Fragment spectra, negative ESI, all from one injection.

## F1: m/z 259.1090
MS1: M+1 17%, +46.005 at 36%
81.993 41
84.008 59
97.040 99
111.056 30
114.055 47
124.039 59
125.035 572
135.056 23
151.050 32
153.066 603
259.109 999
[M-H]- of cyclo(tyrosyl-prolyl) (C14H16N2O3); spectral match. O=C1C(Cc2ccc(O)cc2)N=C(O)C2CCCN12. It comes off at 0.6 min. Energy setting: 57.
Peak formulas, by exact mass: m/z 81.993 C3NO2-; m/z 84.008 C3H2NO2-; m/z 97.040 C4H5N2O-; m/z 124.039 C6H6NO2-; m/z 125.035 C5H5N2O2-; m/z 135.056 C7H7N2O-; m/z 151.050 C7H7N2O2- (piece *C1N=C(O)C2CCCN2C1=O); m/z 153.066 C7H9N2O2- (piece *C1N=C(O)C2CCCN2C1=O); m/z 259.109 C14H15N2O3- (precursor)

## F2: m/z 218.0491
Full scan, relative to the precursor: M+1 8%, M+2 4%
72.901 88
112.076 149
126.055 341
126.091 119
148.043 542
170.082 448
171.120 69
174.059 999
Ion C8H12NO4S-, likely [M-H]- of C8H13NO4S; structure open. Estimated probability 0.98. It comes off at 0.6 min. Energy setting: 57.
Peak formulas, by exact mass: m/z 112.076 C6H10NO-; m/z 126.055 C6H8NO2- loss of C2H4O2S; m/z 126.091 C7H12NO- loss of CO3S; m/z 148.043 C5H10NO2S- loss of C3H2O2; m/z 170.082 C8H12NO3- loss of OS; m/z 174.059 C7H12NO2S- loss of CO2
Chance of each structure for C8H13NO4S [M-H]-: CSCCC(NC(=O)C(C)=O)C(=O)O (in silico) 21%; other 79%

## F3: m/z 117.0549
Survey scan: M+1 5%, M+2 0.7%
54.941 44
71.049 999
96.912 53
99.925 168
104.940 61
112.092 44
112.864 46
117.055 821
Composition C5H9O3-; not identified further. Estimated probability 0.99. It comes off at 0.6 min. Energy setting: 57.
Peak formulas, by exact mass: m/z 71.049 C4H7O- loss of CH2O2; m/z 117.055 C5H9O3- (precursor)

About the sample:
Acquired on: Thermo Q Exactive HF hybrid Orbitrap
Treatment: Doxapramhydrochloride
Material: bacterial growth medium
Medium: Brain Heart Infusion
Run type: medium control
Dose: 20 µM
Run details: chromatography: HILIC; ACQUITY UPLC BEH Amide (150 x 2.1mm,1.7um)
Dataset: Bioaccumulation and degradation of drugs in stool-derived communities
